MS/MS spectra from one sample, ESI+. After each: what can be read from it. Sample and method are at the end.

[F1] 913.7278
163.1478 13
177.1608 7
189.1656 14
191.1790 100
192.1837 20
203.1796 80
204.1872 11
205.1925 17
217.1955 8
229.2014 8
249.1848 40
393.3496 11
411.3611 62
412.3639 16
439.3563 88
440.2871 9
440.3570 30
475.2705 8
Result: Composition C60H97O6+; not identified further. Confidence 0.96. Eluted at 10.8 min.
Fragment ions: 163.1478 = C12H19+; 191.1790 = C14H23+; 203.1796 = C15H23+; 204.1872 = C15H24+•; 217.1955 = C16H25+; 249.1848 = C16H25O2+; 393.3496 = C29H45+; 411.3611 = C29H47O+; 439.3563 = C30H47O2+

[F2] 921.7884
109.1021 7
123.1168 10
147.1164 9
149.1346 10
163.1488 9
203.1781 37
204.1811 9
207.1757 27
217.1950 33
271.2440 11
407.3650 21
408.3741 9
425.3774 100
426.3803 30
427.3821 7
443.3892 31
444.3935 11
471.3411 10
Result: Composition C60H105O6+; not identified further. Confidence 1.00. Eluted at 11.0 min.
Fragment ions: 123.1168 = C9H15+; 147.1164 = C11H15+; 163.1488 = C12H19+; 203.1781 = C15H23+; 217.1950 = C16H25+; 407.3650 = C30H47+; 425.3774 = C30H49O+; 443.3892 = C30H51O2+

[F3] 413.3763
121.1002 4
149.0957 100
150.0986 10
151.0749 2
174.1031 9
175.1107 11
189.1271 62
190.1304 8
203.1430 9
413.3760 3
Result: Composition C29H49O+; not identified further. Likely class: Prenol lipids. Confidence 1.00. Eluted at 11.0 min.
Fragment ions: 121.1002 = C9H13+; 149.0957 = C10H13O+; 175.1107 = C12H15O+; 189.1271 = C13H17O+; 203.1430 = C14H19O+; 413.3760 = C29H49O+ precursor

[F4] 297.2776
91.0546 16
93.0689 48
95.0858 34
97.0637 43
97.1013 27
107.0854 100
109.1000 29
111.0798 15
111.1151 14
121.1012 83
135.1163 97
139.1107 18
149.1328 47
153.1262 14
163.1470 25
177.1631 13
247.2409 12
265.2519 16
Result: [M+H]+ of FA 18:1 methyl ester, C19H36O2. Confidence 0.90. Eluted at 11.1 min.
Fragment ions: 91.0546 = C7H7+; 93.0689 = C7H9+; 95.0858 = C7H11+; 97.0637 = C6H9O+; 97.1013 = C7H13+; 107.0854 = C8H11+; 111.0798 = C7H11O+; 121.1012 = C9H13+; 135.1163 = C10H15+; 139.1107 = C9H15O+; 149.1328 = C11H17+; 153.1262 = C10H17O+; 163.1470 = C12H19+; 247.2409 = C18H31+ (loss of CH6O2); 265.2519 = C18H33O+ (loss of CH4O)

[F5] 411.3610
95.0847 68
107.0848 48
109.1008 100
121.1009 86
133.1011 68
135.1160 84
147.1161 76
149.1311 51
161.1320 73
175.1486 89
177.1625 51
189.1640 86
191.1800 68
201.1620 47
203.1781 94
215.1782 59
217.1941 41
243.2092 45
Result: Composition C29H47O+; not identified further. Confidence 1.00. Eluted at 11.3 min.
Fragment ions: 95.0847 = C7H11+; 107.0848 = C8H11+; 109.1008 = C8H13+; 121.1009 = C9H13+; 133.1011 = C10H13+; 135.1160 = C10H15+; 147.1161 = C11H15+; 161.1320 = C12H17+; 175.1486 = C13H19+; 189.1640 = C14H21+; 191.1800 = C14H23+; 203.1781 = C15H23+; 215.1782 = C16H23+; 217.1941 = C16H25+; 243.2092 = C18H27+

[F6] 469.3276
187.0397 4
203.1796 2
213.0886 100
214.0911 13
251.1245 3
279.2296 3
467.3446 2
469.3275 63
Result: Composition C28H46NaO4+; not identified further. This ion alone may not settle the call. Confidence 0.94. Eluted at 11.8 min.
Fragment ions: 213.0886 = C12H14NaO2+; 469.3275 = C28H46NaO4+ precursor

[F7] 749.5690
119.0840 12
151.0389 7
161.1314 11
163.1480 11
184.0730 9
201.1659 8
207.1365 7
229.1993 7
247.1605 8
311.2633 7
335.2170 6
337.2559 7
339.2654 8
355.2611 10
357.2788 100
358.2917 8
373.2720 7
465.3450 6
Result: Composition C48H77O6+; not identified further. Confidence 0.97. Eluted at 12.5 min.
Fragment ions: 151.0389 = C8H7O3+; 161.1314 = C12H17+; 163.1480 = C12H19+; 355.2611 = C24H35O2+; 357.2788 = C24H37O2+; 373.2720 = C24H37O3+

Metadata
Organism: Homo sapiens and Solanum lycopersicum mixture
Acquired on: maXis
Study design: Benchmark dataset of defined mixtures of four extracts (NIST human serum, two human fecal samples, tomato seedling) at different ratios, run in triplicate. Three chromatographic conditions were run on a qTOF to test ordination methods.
This injection: serum percent: 0; material: mixture of human serum (NIST SRM 1950), human fecal extracts and tomato seedling extract; extract: 70/30 methanol/water, SPE Oasis HLB
Title: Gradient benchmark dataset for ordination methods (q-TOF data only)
